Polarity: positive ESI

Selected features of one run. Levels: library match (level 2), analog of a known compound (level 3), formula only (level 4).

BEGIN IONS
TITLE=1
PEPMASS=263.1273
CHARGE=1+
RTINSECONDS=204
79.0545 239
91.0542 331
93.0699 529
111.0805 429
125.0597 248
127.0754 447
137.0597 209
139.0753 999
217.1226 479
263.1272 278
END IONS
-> Composition C15H19O4+; not identified further.
Annotated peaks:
79.0545 C6H7+
91.0542 C7H7+
93.0699 C7H9+
111.0805 C7H11O+
125.0597 C7H9O2+
127.0754 C7H11O2+
137.0597 C8H9O2+
139.0753 C8H11O2+
217.1226 C14H17O2+
263.1272 C15H19O4+ (precursor)

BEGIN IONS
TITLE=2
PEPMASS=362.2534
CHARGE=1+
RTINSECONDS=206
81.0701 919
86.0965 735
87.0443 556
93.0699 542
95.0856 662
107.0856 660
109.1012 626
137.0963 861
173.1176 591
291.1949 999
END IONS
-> Composition C18H36NO6+; not identified further.
Annotated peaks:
81.0701 C6H9+
87.0443 C4H7O2+
93.0699 C7H9+
95.0856 C7H11+
107.0856 C8H11+
109.1012 C8H13+
137.0963 C9H13O+
173.1176 C9H17O3+
291.1949 C18H27O3+

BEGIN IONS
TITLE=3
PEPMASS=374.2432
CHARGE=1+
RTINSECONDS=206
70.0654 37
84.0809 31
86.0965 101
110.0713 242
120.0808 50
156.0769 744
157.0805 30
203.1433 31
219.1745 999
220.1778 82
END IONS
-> Likely formula C21H31N3O3 ([M+H]+, ion C21H32N3O3+).
Annotated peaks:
86.0965 C5H12N+
110.0713 C5H8N3+
120.0808 C8H10N+
156.0769 C6H10N3O2+
219.1745 C15H23O+
Chance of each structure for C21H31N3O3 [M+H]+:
CC(C)(C)c1cc(CNC(Cc2cnc[nH]2)C(=O)O)cc(C(C)(C)C)c1O (in silico) (0.20)
other (0.80)

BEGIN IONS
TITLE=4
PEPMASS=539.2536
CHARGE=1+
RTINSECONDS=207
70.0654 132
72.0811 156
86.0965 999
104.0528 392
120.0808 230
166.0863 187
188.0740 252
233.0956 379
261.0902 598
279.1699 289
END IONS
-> Likely formula C25H38N4O7S ([M+H]+, ion C25H39N4O7S+). Class: Polypeptides.
Annotated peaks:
70.0654 C4H8N+
72.0811 C4H10N+
86.0965 C5H12N+
104.0528 C4H10NS+
120.0808 C8H10N+
166.0863 C9H12NO2+
188.0740 C8H14NO2S+
279.1699 C15H23N2O3+
Chance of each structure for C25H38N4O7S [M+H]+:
CCC(C)C(NC(=O)C(CCC(=O)O)NC(=O)C(N)CCSC)C(=O)NC(Cc1ccccc1)C(=O)O (in silico) (0.08)
CSCCC(N)C(=O)NC(CCC(=O)O)C(=O)NC(CC(C)C)C(=O)NC(Cc1ccccc1)C(=O)O (in silico) (0.03)
other (0.89)

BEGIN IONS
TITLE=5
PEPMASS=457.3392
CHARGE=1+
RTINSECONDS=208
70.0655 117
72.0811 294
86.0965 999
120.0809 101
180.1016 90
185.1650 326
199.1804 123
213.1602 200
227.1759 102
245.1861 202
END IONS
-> Likely formula C23H44N4O5 ([M+H]+, ion C23H45N4O5+).
Annotated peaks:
70.0655 C4H8N+
72.0811 C4H10N+
86.0965 C5H12N+
120.0809 C8H10N+
180.1016 C10H14NO2+
185.1650 C10H21N2O+
199.1804 C11H23N2O+
213.1602 C11H21N2O2+
227.1759 C12H23N2O2+
245.1861 C12H25N2O3+

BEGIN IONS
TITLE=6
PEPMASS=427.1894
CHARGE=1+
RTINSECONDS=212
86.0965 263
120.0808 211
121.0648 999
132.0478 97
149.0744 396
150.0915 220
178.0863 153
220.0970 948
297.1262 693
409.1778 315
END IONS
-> Likely formula C20H30N2O6S ([M+H]+, ion C20H31N2O6S+). Class: Fatty Acyls.
Annotated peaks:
86.0965 C5H12N+
120.0808 C8H10N+
121.0648 C8H9O+
132.0478 C5H10NOS+
149.0744 C5H13N2OS+
150.0915 C9H12NO+
178.0863 C10H12NO2+
220.0970 C12H14NO3+
297.1262 C14H21N2O3S+
409.1778 C20H29N2O5S+

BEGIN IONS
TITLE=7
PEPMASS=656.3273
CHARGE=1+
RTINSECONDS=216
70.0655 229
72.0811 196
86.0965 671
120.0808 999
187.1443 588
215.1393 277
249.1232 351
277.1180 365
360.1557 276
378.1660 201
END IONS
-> Likely formula C33H45N5O9 ([M+H]+, ion C33H46N5O9+).
Annotated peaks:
70.0655 C4H8N+
72.0811 C4H10N+
86.0965 C5H12N+
120.0808 C8H10N+
187.1443 C9H19N2O2+
215.1393 C10H19N2O3+
249.1232 C13H17N2O3+
277.1180 C14H17N2O4+
360.1557 C18H22N3O5+
378.1660 C18H24N3O6+
Chance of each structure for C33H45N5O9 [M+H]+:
CCC(C)C(NC(=O)C(NC(=O)C(CCC(=O)O)NC(=O)C(N)Cc1ccccc1)C(C)O)C(=O)NC(Cc1ccccc1)C(=O)O (in silico) (0.07)
CC(C)CC(NC(=O)C(NC(=O)C(CCC(=O)O)NC(=O)C(N)Cc1ccccc1)C(C)O)C(=O)NC(Cc1ccccc1)C(=O)O (in silico) (0.06)
other (0.87)

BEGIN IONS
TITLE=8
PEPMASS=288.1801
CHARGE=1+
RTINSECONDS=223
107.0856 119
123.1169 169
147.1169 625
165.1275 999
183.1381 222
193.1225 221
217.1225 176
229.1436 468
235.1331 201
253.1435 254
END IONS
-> Likely formula C14H22O5 ([M+NH4]+, ion C14H26NO5+).
Annotated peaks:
107.0856 C8H11+
123.1169 C9H15+
147.1169 C11H15+
165.1275 C11H17O+
183.1381 C11H19O2+
193.1225 C12H17O2+
217.1225 C14H17O2+
229.1436 C12H21O4+
235.1331 C14H19O3+
253.1435 C14H21O4+

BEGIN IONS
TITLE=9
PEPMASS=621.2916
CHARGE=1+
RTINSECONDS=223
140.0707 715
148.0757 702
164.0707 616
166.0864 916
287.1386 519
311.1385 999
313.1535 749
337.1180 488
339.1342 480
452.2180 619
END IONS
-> Likely formula C33H40N4O8 ([M+H]+, ion C33H41N4O8+). Class: Tetrapyrroles and derivatives.
Annotated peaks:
140.0707 C7H10NO2+
148.0757 C9H10NO+
164.0707 C9H10NO2+
166.0864 C9H12NO2+
287.1386 C16H19N2O3+
311.1385 C18H19N2O3+
313.1535 C18H21N2O3+
337.1180 C19H17N2O4+
339.1342 C19H19N2O4+
452.2180 C25H30N3O5+

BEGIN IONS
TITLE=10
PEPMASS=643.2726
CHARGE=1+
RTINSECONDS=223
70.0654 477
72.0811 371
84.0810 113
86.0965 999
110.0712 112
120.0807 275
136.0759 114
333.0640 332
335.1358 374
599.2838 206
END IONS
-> Likely formula C33H40N4O8 ([M+Na]+, ion C33H40N4NaO8+). Class: Tetrapyrroles and derivatives. This ion alone may not settle the call.
Annotated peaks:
70.0654 C4H8N+
72.0811 C4H10N+
84.0810 C5H10N+
86.0965 C5H12N+
110.0712 C5H8N3+
120.0807 C8H10N+
136.0759 C8H10NO+
599.2838 C32H40N4NaO6+

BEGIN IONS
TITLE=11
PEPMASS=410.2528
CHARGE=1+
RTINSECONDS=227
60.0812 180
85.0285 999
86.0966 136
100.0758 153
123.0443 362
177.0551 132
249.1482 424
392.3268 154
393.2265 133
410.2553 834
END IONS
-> Fragments are those of a acylcarnitine. Mass fits CAR 15:4;O2, C22H35NO6, as [M+H]+. Only the carbons, unsaturation and extra oxygens of the chain are known.
Annotated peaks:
60.0812 C3H10N+
85.0285 C4H5O2+
86.0966 C5H12N+
100.0758 C5H10NO+
123.0443 C7H7O2+
177.0551 C10H9O3+
249.1482 C15H21O3+
393.2265 C22H33O6+
410.2553 C22H36NO6+ (precursor)

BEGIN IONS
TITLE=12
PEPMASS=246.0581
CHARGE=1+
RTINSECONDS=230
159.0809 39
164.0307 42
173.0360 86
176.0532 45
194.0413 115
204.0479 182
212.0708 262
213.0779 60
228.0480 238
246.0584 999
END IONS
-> Likely formula C13H11NO2S ([M+H]+, ion C13H12NO2S+).
Annotated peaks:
159.0809 C11H11O+
176.0532 C10H10NS+
204.0479 C11H10NOS+
212.0708 C13H10NO2+
213.0779 C13H11NO2+•
228.0480 C13H10NOS+
246.0584 C13H12NO2S+ (precursor)

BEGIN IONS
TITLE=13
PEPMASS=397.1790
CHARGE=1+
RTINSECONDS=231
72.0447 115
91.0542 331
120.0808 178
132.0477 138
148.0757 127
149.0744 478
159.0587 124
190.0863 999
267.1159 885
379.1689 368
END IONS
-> Likely formula C19H28N2O5S ([M+H]+, ion C19H29N2O5S+).
Annotated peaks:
72.0447 C3H6NO+
91.0542 C7H7+
120.0808 C8H10N+
132.0477 C5H10NOS+
148.0757 C9H10NO+
149.0744 C5H13N2OS+
159.0587 C6H11N2OS+
190.0863 C11H12NO2+
267.1159 C13H19N2O2S+
379.1689 C19H27N2O4S+
Chance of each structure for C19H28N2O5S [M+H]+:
CC(C)(CO)C(O)C(=O)NCCC(=O)NCCSC(=O)Cc1ccccc1 (in silico) (0.24)
other (0.76)

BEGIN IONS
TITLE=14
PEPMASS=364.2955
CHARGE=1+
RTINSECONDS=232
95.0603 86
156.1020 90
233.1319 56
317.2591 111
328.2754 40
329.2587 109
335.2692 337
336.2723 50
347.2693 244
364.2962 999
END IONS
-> Composition C21H38N3O2+; not identified further.
Annotated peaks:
95.0603 C5H7N2+
156.1020 C8H14NO2+
317.2591 C20H33N2O+
328.2754 C21H34N3+
329.2587 C21H33N2O+
335.2692 C20H35N2O2+
347.2693 C21H35N2O2+
364.2962 C21H38N3O2+ (precursor)

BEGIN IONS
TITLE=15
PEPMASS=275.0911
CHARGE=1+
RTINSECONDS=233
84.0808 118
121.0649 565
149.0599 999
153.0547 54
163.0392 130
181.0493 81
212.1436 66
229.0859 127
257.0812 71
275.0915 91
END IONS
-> Ion C15H15O5+; neutral C15H14O5, RDBE 9; structure open.
Annotated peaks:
121.0649 C8H9O+
149.0599 C9H9O2+
153.0547 C8H9O3+
163.0392 C9H7O3+
181.0493 C9H9O4+
229.0859 C14H13O3+
257.0812 C15H13O4+
275.0915 C15H15O5+ (precursor)

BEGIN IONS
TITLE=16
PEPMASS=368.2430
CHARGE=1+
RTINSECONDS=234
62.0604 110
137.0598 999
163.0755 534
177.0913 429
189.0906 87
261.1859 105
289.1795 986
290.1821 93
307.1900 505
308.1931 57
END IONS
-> Best ion formula, uncertain: C20H34NO5+. This ion alone may not settle the call.
Annotated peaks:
62.0604 C2H8NO+
137.0598 C8H9O2+
163.0755 C10H11O2+
177.0913 C11H13O2+
189.0906 C12H13O2+
261.1859 C17H25O2+
289.1795 C18H25O3+
307.1900 C18H27O4+

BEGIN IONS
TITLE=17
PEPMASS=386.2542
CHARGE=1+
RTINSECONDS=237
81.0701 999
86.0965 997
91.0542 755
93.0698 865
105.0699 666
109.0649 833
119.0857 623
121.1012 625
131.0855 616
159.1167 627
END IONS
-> Composition C20H36NO6+; not identified further.
Annotated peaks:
81.0701 C6H9+
91.0542 C7H7+
93.0698 C7H9+
105.0699 C8H9+
109.0649 C7H9O+
119.0857 C9H11+
121.1012 C9H13+
131.0855 C10H11+
159.1167 C12H15+

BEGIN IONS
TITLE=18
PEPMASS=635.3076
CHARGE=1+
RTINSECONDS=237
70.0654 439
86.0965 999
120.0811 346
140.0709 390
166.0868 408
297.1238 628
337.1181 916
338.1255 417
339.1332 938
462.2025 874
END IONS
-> Likely formula C34H42N4O8 ([M+H]+, ion C34H43N4O8+).
Annotated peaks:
70.0654 C4H8N+
86.0965 C5H12N+
120.0811 C8H10N+
140.0709 C7H10NO2+
166.0868 C9H12NO2+
297.1238 C17H17N2O3+
337.1181 C19H17N2O4+
339.1332 C19H19N2O4+
462.2025 C26H28N3O5+
Chance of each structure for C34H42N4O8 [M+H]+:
CCC1=C(C)C(Cc2[nH]c(C3c4[nH]c(CC5NC(=O)C(C)=C5CCO)c(C)c4C(=O)C3C(=O)OC)c(CCC(=O)O)c2C)NC1=O (in silico) (0.12)
other (0.88)

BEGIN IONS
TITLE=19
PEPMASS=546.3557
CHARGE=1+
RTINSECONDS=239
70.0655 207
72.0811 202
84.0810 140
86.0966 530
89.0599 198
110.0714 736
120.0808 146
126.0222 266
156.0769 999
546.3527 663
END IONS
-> Likely formula C30H47N3O6 ([M+H]+, ion C30H48N3O6+).
Annotated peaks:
70.0655 C4H8N+
72.0811 C4H10N+
84.0810 C5H10N+
86.0966 C5H12N+
110.0714 C5H8N3+
120.0808 C8H10N+
156.0769 C6H10N3O2+
546.3527 C30H48N3O6+ (precursor)
Chance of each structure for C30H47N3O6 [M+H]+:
His-CA, CC(CCC(=O)NC(Cc1cnc[nH]1)C(=O)O)C1CCC2C3C(O)CC4CC(O)CCC4(C)C3CC(O)C12C (0.30)
His-bMCA, CC(CCC(=O)NC(Cc1cnc[nH]1)C(=O)O)C1CCC2C3C(O)C(O)C4CC(O)CCC4(C)C3CCC12C (in silico) (0.05)
other (0.65)

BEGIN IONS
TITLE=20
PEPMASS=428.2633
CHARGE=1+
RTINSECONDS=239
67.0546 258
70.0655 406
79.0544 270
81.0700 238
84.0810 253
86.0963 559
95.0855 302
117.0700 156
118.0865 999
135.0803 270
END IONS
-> Composition C22H38NO7+; not identified further.
Annotated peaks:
67.0546 C5H7+
79.0544 C6H7+
81.0700 C6H9+
95.0855 C7H11+
117.0700 C9H9+
135.0803 C9H11O+

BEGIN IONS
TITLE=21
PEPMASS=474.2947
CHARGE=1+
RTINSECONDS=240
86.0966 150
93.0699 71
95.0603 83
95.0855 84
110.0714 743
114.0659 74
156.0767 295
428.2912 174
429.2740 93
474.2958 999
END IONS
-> Composition C26H40N3O5+; not identified further.
Annotated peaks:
86.0966 C5H12N+
93.0699 C7H9+
95.0603 C5H7N2+
95.0855 C7H11+
110.0714 C5H8N3+
114.0659 C4H8N3O+
156.0767 C6H10N3O2+
428.2912 C25H38N3O3+
429.2740 C25H37N2O4+
474.2958 C26H40N3O5+ (precursor)

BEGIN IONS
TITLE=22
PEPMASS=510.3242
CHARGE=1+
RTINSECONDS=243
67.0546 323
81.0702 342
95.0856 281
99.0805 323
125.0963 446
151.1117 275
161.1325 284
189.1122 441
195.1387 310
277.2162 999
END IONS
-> Composition C24H48NO10+; not identified further.
Annotated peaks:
67.0546 C5H7+
81.0702 C6H9+
95.0856 C7H11+
99.0805 C6H11O+
125.0963 C8H13O+
151.1117 C10H15O+
161.1325 C12H17+
189.1122 C9H17O4+
195.1387 C12H19O2+
277.2162 C18H29O2+

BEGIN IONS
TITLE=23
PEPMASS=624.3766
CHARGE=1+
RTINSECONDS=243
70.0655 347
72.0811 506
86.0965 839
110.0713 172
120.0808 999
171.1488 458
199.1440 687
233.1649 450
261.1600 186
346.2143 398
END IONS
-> Likely formula C34H49N5O6 ([M+H]+, ion C34H50N5O6+).
Annotated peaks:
70.0655 C4H8N+
72.0811 C4H10N+
86.0965 C5H12N+
110.0713 C5H8N3+
120.0808 C8H10N+
171.1488 C9H19N2O+
199.1440 C10H19N2O2+
233.1649 C14H21N2O+
261.1600 C15H21N2O2+
Chance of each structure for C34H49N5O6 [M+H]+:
CCC(C)C(NC(=O)C(Cc1ccccc1)NC(=O)C(NC(=O)C(N)C(C)C)C(C)C)C(=O)NC(Cc1ccccc1)C(=O)O (in silico) (0.18)
other (0.82)

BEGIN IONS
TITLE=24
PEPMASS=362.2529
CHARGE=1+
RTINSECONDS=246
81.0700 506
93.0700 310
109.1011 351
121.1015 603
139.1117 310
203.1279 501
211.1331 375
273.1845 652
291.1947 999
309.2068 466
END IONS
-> Likely formula C18H32O6 ([M+NH4]+, ion C18H36NO6+).
Annotated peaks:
81.0700 C6H9+
93.0700 C7H9+
109.1011 C8H13+
121.1015 C9H13+
139.1117 C9H15O+
203.1279 C10H19O4+
273.1845 C18H25O2+
291.1947 C18H27O3+
309.2068 C18H29O4+
Chance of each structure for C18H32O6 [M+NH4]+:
delta14-10-PhytoF, CCC(O)C=CC1OC(C(O)CCCCCCCC(=O)O)CC1O (0.15)
delta14-9-PhytoF, CCC(O)C=CC(O)C1CC(O)C(CCCCCCCC(=O)O)O1 (0.07)
FA 18:2+4O, CCC(O)C1CC(O)C(C=CC(O)CCCCCCCC(=O)O)O1 (0.04)
9-hydroxy-10-oxooctadecanedioic acid, O=C(O)CCCCCCCC(=O)C(O)CCCCCCCC(=O)O (0.03)
other (0.71)

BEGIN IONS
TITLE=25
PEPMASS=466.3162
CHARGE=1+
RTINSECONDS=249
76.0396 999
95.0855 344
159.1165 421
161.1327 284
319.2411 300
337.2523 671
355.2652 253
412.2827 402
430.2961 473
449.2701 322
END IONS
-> Formula C26H43NO6, ion [M+H]+. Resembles glycohyocholic acid (CC(CCC(=O)NCC(=O)O)C1CCC2C3C(O)C(O)C4CC(O)CCC4(C)C3CCC12C) but not peak for peak; possibly an isomer. The spectrum does not separate it from glycocholic acid (CC(CCC(=O)NCC(=O)O)C1CCC2C3C(O)CC4CC(O)CCC4(C)C3CC(O)C12C).
Annotated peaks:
76.0396 C2H6NO2+
95.0855 C7H11+
159.1165 C12H15+
161.1327 C12H17+
337.2523 C24H33O+
430.2961 C26H40NO4+

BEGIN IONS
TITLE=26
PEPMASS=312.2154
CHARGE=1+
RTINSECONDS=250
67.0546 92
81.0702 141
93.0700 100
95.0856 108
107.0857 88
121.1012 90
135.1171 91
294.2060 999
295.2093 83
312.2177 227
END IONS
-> Best ion formula, uncertain: C17H30NO4+.
Annotated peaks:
67.0546 C5H7+
81.0702 C6H9+
93.0700 C7H9+
95.0856 C7H11+
107.0857 C8H11+
121.1012 C9H13+
135.1171 C10H15+
294.2060 C17H28NO3+
312.2177 C17H30NO4+ (precursor)

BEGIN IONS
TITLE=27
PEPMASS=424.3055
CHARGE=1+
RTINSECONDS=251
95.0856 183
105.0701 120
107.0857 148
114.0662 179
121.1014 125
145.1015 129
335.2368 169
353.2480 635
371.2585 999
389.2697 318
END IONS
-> Composition C24H42NO5+; not identified further.
Annotated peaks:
95.0856 C7H11+
105.0701 C8H9+
107.0857 C8H11+
121.1014 C9H13+
145.1015 C11H13+
335.2368 C24H31O+
353.2480 C24H33O2+
371.2585 C24H35O3+
389.2697 C24H37O4+

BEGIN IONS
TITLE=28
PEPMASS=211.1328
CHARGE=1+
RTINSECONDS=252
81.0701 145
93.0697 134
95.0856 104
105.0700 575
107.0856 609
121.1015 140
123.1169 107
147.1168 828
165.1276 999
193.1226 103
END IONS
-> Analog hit: Sebacic acid | O=C(O)CCCCCCCCC(=O)O | [M+H-H2O]+ | delta +26.0157 | +C2H2. Ion formula C12H19O3+. Likely change: C2H2 more (two carbons and a double bond). The formula is firmer than the structure.
Annotated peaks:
81.0701 C6H9+
93.0697 C7H9+
95.0856 C7H11+
105.0700 C8H9+
107.0856 C8H11+
121.1015 C9H13+
123.1169 C9H15+
147.1168 C11H15+
165.1276 C11H17O+
193.1226 C12H17O2+

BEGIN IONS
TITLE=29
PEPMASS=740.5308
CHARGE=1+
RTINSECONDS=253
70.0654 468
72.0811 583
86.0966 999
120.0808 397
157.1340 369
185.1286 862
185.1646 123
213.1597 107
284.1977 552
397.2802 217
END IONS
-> Likely formula C37H69N7O8 ([M+H]+, ion C37H70N7O8+).
Annotated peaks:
70.0654 C4H8N+
72.0811 C4H10N+
86.0966 C5H12N+
120.0808 C8H10N+
157.1340 C8H17N2O+
185.1286 C9H17N2O2+
185.1646 C10H21N2O+
213.1597 C11H21N2O2+
284.1977 C14H26N3O3+

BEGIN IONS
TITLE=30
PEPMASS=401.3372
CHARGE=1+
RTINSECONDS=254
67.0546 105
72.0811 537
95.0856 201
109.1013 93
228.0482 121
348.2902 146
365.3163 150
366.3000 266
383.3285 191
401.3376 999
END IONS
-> Likely formula C22H44N2O4 ([M+H]+, ion C22H45N2O4+).
Annotated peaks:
67.0546 C5H7+
72.0811 C4H10N+
95.0856 C7H11+
109.1013 C8H13+
348.2902 C22H38NO2+
365.3163 C22H41N2O2+
366.3000 C22H40NO3+
383.3285 C22H43N2O3+
401.3376 C22H45N2O4+ (precursor)

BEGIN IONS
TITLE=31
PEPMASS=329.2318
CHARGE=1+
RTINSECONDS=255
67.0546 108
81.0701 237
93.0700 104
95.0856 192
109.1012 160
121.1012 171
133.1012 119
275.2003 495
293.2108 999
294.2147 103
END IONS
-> Composition C18H33O5+; not identified further.
Annotated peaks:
67.0546 C5H7+
81.0701 C6H9+
93.0700 C7H9+
95.0856 C7H11+
109.1012 C8H13+
121.1012 C9H13+
133.1012 C10H13+
275.2003 C18H27O2+
293.2108 C18H29O3+

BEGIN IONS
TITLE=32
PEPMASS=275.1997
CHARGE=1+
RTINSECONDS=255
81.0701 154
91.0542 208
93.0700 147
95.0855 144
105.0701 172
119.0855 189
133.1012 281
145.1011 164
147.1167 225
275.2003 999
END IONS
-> Composition C18H27O2+; not identified further. Class: Fatty Acyls.
Annotated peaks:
81.0701 C6H9+
91.0542 C7H7+
93.0700 C7H9+
95.0855 C7H11+
105.0701 C8H9+
119.0855 C9H11+
133.1012 C10H13+
145.1011 C11H13+
147.1167 C11H15+
275.2003 C18H27O2+ (precursor)

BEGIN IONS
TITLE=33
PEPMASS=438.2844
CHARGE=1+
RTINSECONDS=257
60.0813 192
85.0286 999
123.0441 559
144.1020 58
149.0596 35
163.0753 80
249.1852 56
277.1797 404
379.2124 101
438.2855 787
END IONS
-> Lipid: CAR 17:4;O2 (C24H39NO6, [M+H]+).
Annotated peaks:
60.0813 C3H10N+
85.0286 C4H5O2+
123.0441 C7H7O2+
144.1020 C7H14NO2+
163.0753 C10H11O2+
249.1852 C16H25O2+
277.1797 C17H25O3+
379.2124 C21H31O6+
438.2855 C24H40NO6+ (precursor)

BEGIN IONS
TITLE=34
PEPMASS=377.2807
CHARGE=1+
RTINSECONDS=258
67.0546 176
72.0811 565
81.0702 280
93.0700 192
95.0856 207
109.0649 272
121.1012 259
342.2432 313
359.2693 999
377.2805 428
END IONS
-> Likely formula C22H36N2O3 ([M+H]+, ion C22H37N2O3+).
Annotated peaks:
67.0546 C5H7+
72.0811 C4H10N+
81.0702 C6H9+
93.0700 C7H9+
95.0856 C7H11+
109.0649 C7H9O+
121.1012 C9H13+
342.2432 C22H32NO2+
359.2693 C22H35N2O2+
377.2805 C22H37N2O3+ (precursor)

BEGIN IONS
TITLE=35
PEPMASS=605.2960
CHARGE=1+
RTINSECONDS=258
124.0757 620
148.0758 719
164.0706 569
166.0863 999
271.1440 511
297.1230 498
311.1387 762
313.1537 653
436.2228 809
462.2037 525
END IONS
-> Likely formula C33H40N4O7 ([M+H]+, ion C33H41N4O7+).
Annotated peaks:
124.0757 C7H10NO+
148.0758 C9H10NO+
164.0706 C9H10NO2+
166.0863 C9H12NO2+
271.1440 C16H19N2O2+
297.1230 C17H17N2O3+
311.1387 C18H19N2O3+
313.1537 C18H21N2O3+
436.2228 C25H30N3O4+
462.2037 C26H28N3O5+

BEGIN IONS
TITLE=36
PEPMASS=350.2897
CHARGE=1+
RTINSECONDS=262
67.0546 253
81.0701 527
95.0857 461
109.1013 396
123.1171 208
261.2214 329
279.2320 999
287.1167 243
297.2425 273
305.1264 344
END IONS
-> Likely formula C18H36O5 ([M+NH4]+, ion C18H40NO5+).
Annotated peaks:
67.0546 C5H7+
81.0701 C6H9+
95.0857 C7H11+
109.1013 C8H13+
123.1171 C9H15+
261.2214 C18H29O+
279.2320 C18H31O2+
297.2425 C18H33O3+
Chance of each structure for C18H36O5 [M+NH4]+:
Isophloionolic acid, O=C(O)CCCCCCCC(O)C(O)CCCCCCCCO (0.19)
other (0.81)

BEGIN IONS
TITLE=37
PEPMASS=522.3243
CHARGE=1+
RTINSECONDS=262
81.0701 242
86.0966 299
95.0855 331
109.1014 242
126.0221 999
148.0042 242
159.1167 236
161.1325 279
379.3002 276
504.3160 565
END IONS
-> Composition C29H48NO5S+; not identified further.
Annotated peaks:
81.0701 C6H9+
86.0966 C5H12N+
95.0855 C7H11+
109.1014 C8H13+
126.0221 C2H8NO3S+
159.1167 C12H15+
161.1325 C12H17+
379.3002 C27H39O+
504.3160 C29H46NO4S+

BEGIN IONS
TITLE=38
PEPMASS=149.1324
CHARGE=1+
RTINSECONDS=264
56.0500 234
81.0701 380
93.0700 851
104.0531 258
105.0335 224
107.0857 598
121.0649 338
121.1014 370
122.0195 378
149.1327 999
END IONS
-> Composition C11H17+; not identified further.
Annotated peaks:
81.0701 C6H9+
93.0700 C7H9+
107.0857 C8H11+
121.1014 C9H13+
149.1327 C11H17+ (precursor)
